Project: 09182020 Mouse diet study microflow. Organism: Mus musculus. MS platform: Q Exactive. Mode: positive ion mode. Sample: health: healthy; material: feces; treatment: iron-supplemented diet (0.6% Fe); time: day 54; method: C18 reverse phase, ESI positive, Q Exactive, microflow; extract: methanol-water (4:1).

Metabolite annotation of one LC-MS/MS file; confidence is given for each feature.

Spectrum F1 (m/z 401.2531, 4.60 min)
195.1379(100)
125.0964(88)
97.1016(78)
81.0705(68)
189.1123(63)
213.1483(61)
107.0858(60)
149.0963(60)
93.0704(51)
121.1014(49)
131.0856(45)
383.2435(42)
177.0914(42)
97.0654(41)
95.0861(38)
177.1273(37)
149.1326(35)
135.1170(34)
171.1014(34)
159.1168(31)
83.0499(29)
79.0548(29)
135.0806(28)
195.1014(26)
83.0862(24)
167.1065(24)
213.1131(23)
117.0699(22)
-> C21H37O7+; most likely C21H36O7 as [M+H]+. No structure assigned. Confidence 0.92.
Annotated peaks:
383.2435 = C21H35O6+ (loss of H2O)
213.1483 = C12H21O3+
213.1131 = C11H17O4+
195.1379 = C12H19O2+
195.1014 = C11H15O3+
189.1123 = C9H17O4+
177.1273 = C12H17O+
177.0914 = C11H13O2+
171.1014 = C9H15O3+
167.1065 = C10H15O2+
159.1168 = C12H15+
149.1326 = C11H17+
149.0963 = C10H13O+
135.1170 = C10H15+
135.0806 = C9H11O+
131.0856 = C10H11+
125.0964 = C8H13O+
117.0699 = C9H9+
107.0858 = C8H11+
97.1016 = C7H13+
97.0654 = C6H9O+
95.0861 = C7H11+
93.0704 = C7H9+
83.0862 = C6H11+
83.0499 = C5H7O+
81.0705 = C6H9+
79.0548 = C6H7+

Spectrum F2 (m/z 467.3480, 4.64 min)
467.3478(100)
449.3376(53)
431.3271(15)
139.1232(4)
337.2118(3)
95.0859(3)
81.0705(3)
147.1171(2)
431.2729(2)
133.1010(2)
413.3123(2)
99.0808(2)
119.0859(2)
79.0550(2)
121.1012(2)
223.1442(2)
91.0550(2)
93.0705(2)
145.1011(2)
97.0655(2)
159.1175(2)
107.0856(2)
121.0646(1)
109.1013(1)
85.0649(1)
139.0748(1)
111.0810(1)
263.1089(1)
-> Tentative composition C26H47N2O5+. Confidence 0.52.
Annotated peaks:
467.3478 = precursor
449.3376 = C26H45N2O4+ (loss of H2O)
431.3271 = C26H43N2O3+ (loss of 2 H2O)
147.1171 = C11H15+
139.1232 = C8H15N2+
95.0859 = C7H11+
81.0705 = C6H9+

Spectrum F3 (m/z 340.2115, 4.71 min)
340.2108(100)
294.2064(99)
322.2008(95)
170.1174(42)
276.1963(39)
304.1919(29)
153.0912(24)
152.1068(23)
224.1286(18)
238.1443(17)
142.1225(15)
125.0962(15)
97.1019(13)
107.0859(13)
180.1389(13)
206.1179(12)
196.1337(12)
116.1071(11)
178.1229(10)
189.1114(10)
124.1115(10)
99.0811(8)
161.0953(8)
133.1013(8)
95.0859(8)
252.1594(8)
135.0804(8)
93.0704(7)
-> The ion is C18H30NO5+. Confidence 0.97.
Annotated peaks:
340.2108 = precursor
304.1919 = C18H26NO3+ (loss of 2 H2O)
294.2064 = C17H28NO3+ (loss of CH2O2)
276.1963 = C17H26NO2+ (loss of CH2O2 + H2O)
252.1594 = C14H22NO3+ (loss of C4H8O2)
238.1443 = C13H20NO3+
224.1286 = C12H18NO3+
206.1179 = C12H16NO2+
196.1337 = C11H18NO2+
180.1389 = C11H18NO+
178.1229 = C11H16NO+
170.1174 = C9H16NO2+
153.0912 = C9H13O2+
152.1068 = C9H14NO+
142.1225 = C8H16NO+
135.0804 = C9H11O+
125.0962 = C8H13O+
124.1115 = C8H14N+
116.1071 = C6H14NO+
107.0859 = C8H11+
99.0811 = C6H11O+
97.1019 = C7H13+
95.0859 = C7H11+
93.0704 = C7H9+

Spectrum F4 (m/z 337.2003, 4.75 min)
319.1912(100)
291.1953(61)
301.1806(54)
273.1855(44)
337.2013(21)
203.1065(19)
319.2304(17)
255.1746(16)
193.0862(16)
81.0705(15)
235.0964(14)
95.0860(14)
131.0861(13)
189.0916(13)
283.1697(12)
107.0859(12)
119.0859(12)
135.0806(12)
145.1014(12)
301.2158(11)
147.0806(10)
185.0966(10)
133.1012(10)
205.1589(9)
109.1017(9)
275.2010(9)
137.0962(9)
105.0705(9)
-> The ion is C19H29O5+. Confidence 0.98.
Annotated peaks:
337.2013 = precursor
319.1912 = C19H27O4+ (loss of H2O)
301.1806 = C19H25O3+ (loss of 2 H2O)
291.1953 = C18H27O3+ (loss of CH2O2)
283.1697 = C19H23O2+ (loss of 3 H2O)
275.2010 = C18H27O2+ (loss of CH2O3)
273.1855 = C18H25O2+ (loss of CH2O2 + H2O)
255.1746 = C18H23O+ (loss of CH6O4)
235.0964 = C13H15O4+
205.1589 = C14H21O+
203.1065 = C13H15O2+
193.0862 = C11H13O3+
189.0916 = C12H13O2+
185.0966 = C13H13O+
147.0806 = C10H11O+
145.1014 = C11H13+
137.0962 = C9H13O+
135.0806 = C9H11O+
131.0861 = C10H11+
119.0859 = C9H11+
109.1017 = C8H13+
107.0859 = C8H11+
105.0705 = C8H9+
95.0860 = C7H11+
81.0705 = C6H9+

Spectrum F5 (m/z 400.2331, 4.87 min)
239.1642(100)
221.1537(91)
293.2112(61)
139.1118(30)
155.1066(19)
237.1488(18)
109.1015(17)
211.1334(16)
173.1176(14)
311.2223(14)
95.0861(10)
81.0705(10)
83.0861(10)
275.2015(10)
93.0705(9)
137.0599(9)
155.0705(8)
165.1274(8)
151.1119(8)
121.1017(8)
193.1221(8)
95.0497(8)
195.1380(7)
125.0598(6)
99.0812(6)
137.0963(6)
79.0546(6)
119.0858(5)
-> Tentative composition C20H34NO7+. This ion alone may not settle the call. Confidence 0.58.
Annotated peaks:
311.2223 = C18H31O4+ (loss of C2H3NO3)
293.2112 = C18H29O3+
275.2015 = C18H27O2+
239.1642 = C14H23O3+
237.1488 = C14H21O3+
221.1537 = C14H21O2+
211.1334 = C12H19O3+
195.1380 = C12H19O2+
193.1221 = C12H17O2+
173.1176 = C9H17O3+
165.1274 = C11H17O+
155.1066 = C9H15O2+
155.0705 = C8H11O3+
151.1119 = C10H15O+
139.1118 = C9H15O+
137.0963 = C9H13O+
137.0599 = C8H9O2+
125.0598 = C7H9O2+
119.0858 = C9H11+
109.1015 = C8H13+
99.0812 = C6H11O+
95.0861 = C7H11+
95.0497 = C6H7O+
93.0705 = C7H9+
83.0861 = C6H11+
81.0705 = C6H9+
79.0546 = C6H7+

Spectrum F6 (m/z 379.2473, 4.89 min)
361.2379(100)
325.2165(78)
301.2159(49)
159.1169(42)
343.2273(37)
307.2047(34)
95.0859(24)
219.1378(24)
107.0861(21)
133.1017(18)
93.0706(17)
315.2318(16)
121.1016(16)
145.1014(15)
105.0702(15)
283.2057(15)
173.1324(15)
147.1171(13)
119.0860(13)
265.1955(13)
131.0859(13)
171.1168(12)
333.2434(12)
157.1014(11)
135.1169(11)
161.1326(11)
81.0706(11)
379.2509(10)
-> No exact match. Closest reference: a known compound, CC(CCC(=O)O)C1CCC2C3C(=O)C(O)C4CC(O)CCC4(C)C3CCC12C ([M+H]+ 407.2792), shifted by -28.0313 (-C2H4). That gives C22H34O5 ([M+H]+). The scaffold is a hypothesis.
Annotated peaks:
379.2509 = precursor
361.2379 = C22H33O4+ (loss of H2O)
343.2273 = C22H31O3+ (loss of 2 H2O)
325.2165 = C22H29O2+ (loss of 3 H2O)
315.2318 = C21H31O2+ (loss of CH2O2 + H2O)
265.1955 = C20H25+
173.1324 = C13H17+
171.1168 = C13H15+
161.1326 = C12H17+
159.1169 = C12H15+
157.1014 = C12H13+
147.1171 = C11H15+
145.1014 = C11H13+
135.1169 = C10H15+
131.0859 = C10H11+
119.0860 = C9H11+
107.0861 = C8H11+
105.0702 = C8H9+
95.0859 = C7H11+
93.0706 = C7H9+
81.0706 = C6H9+

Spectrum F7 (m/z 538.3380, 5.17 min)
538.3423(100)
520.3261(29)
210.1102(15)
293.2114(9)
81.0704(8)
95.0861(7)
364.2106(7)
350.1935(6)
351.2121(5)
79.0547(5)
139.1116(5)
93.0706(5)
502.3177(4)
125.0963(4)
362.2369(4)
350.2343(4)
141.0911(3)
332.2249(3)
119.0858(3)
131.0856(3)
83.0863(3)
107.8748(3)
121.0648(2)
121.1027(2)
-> No annotation.

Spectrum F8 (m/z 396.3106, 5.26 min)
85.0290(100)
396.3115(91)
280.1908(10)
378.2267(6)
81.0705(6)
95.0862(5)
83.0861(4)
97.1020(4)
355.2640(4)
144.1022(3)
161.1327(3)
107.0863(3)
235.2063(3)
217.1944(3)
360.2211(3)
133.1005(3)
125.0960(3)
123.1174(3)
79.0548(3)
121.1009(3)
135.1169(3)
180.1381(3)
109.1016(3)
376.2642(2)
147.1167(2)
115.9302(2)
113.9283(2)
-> The ion is C23H42NO4+. Likely class: Fatty Acyls. Confidence 1.00.
Annotated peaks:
396.3115 = precursor
280.1908 = C16H26NO3+
95.0862 = C7H11+
85.0290 = C4H5O2+
81.0705 = C6H9+

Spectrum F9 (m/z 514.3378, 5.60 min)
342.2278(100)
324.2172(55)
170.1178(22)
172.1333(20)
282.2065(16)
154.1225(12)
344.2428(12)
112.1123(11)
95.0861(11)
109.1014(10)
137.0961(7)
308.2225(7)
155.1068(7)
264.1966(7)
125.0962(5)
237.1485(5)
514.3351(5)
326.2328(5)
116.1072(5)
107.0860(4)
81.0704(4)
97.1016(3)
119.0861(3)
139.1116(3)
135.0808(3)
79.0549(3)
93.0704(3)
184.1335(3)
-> C27H48NO8+ fits the precursor and fragments; [M+H]+ of C27H47NO8. Structure not assigned.
Annotated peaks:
514.3351 = precursor
342.2278 = C18H32NO5+
326.2328 = C18H32NO4+
324.2172 = C18H30NO4+
308.2225 = C18H30NO3+
282.2065 = C16H28NO3+
264.1966 = C16H26NO2+
237.1485 = C14H21O3+
172.1333 = C9H18NO2+
170.1178 = C9H16NO2+
155.1068 = C9H15O2+
154.1225 = C9H16NO+
137.0961 = C9H13O+
125.0962 = C8H13O+
116.1072 = C6H14NO+
112.1123 = C7H14N+
109.1014 = C8H13+
95.0861 = C7H11+

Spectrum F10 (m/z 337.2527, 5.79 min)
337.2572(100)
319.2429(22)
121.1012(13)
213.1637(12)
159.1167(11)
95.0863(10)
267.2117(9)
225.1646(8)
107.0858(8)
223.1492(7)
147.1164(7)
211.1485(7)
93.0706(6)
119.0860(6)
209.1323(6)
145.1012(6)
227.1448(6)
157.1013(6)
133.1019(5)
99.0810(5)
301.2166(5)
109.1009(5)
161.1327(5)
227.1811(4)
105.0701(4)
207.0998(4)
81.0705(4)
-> No confident match or formula.

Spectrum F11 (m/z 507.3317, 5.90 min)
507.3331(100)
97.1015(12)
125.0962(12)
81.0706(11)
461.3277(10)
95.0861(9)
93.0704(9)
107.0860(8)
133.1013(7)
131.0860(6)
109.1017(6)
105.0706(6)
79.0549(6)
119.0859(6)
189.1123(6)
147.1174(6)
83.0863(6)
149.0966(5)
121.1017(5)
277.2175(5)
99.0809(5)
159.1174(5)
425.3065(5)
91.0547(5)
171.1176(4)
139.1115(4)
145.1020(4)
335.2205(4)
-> Best formula C29H46O7 as [M+H]+; not identified further.
Annotated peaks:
507.3331 = precursor
461.3277 = C28H45O5+ (loss of CH2O2)
425.3065 = C28H41O3+ (loss of CH6O4)
277.2175 = C18H29O2+
189.1123 = C9H17O4+
171.1176 = C13H15+
159.1174 = C12H15+
149.0966 = C10H13O+
147.1174 = C11H15+
145.1020 = C11H13+
139.1115 = C9H15O+
131.0860 = C10H11+
125.0962 = C8H13O+
119.0859 = C9H11+
109.1017 = C8H13+
107.0860 = C8H11+
105.0706 = C8H9+
99.0809 = C6H11O+
97.1015 = C7H13+
95.0861 = C7H11+
93.0704 = C7H9+
91.0547 = C7H7+
83.0863 = C6H11+
81.0706 = C6H9+
79.0549 = C6H7+

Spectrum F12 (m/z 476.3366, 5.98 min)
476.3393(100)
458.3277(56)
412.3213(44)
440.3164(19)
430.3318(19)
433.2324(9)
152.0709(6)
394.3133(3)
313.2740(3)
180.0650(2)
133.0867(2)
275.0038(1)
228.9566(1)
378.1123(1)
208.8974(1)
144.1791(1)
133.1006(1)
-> The ion is C28H46NO5+. Confidence 0.99.
Annotated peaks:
476.3393 = precursor
458.3277 = C28H44NO4+ (loss of H2O)
440.3164 = C28H42NO3+ (loss of 2 H2O)
430.3318 = C27H44NO3+ (loss of CH2O2)
412.3213 = C27H42NO2+ (loss of CH2O2 + H2O)
313.2740 = C19H37O3+
152.0709 = C8H10NO2+

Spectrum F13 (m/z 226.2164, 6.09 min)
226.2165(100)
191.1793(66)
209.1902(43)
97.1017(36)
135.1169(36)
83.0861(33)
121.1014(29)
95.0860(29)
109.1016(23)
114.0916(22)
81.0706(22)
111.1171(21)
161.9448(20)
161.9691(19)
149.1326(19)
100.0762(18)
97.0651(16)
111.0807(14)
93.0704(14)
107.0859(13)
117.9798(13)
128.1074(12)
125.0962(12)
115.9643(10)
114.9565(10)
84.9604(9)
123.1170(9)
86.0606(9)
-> The ion is C14H28NO+. Likely class: Fatty Acyls. Confidence 1.00.
Annotated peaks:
226.2165 = precursor
209.1902 = C14H25O+ (loss of NH3)
191.1793 = C14H23+ (loss of H2O + NH3)
149.1326 = C11H17+ (loss of C3H11NO)
128.1074 = C7H14NO+ (loss of C7H14)
125.0962 = C8H13O+
123.1170 = C9H15+
114.0916 = C6H12NO+
111.1171 = C8H15+
111.0807 = C7H11O+
109.1016 = C8H13+
107.0859 = C8H11+
100.0762 = C5H10NO+
97.1017 = C7H13+
97.0651 = C6H9O+
95.0860 = C7H11+
93.0704 = C7H9+
86.0606 = C4H8NO+
83.0861 = C6H11+
81.0706 = C6H9+

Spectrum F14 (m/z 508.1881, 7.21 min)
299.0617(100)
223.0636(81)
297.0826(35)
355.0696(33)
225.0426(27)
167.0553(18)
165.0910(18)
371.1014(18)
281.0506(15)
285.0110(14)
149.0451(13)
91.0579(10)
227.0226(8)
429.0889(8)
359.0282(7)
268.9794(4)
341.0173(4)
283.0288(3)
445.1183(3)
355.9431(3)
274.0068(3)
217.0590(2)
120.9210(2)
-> Unknown.

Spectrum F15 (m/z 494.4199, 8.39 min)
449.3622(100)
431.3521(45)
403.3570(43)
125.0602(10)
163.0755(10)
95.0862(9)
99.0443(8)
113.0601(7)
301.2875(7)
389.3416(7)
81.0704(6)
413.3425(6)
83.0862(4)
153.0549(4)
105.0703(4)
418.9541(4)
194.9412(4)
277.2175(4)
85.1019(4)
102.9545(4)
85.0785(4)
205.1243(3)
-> Tentative composition C30H56NO4+. Confidence 0.88.
Annotated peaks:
449.3622 = C28H49O4+ (loss of C2H7N)
431.3521 = C28H47O3+ (loss of C2H9NO)
413.3425 = C28H45O2+ (loss of C2H11NO2)
403.3570 = C27H47O2+ (loss of C3H9NO2)
389.3416 = C26H45O2+
163.0755 = C10H11O2+
153.0549 = C8H9O3+
125.0602 = C7H9O2+
113.0601 = C6H9O2+
105.0703 = C8H9+
99.0443 = C5H7O2+
95.0862 = C7H11+
83.0862 = C6H11+
81.0704 = C6H9+
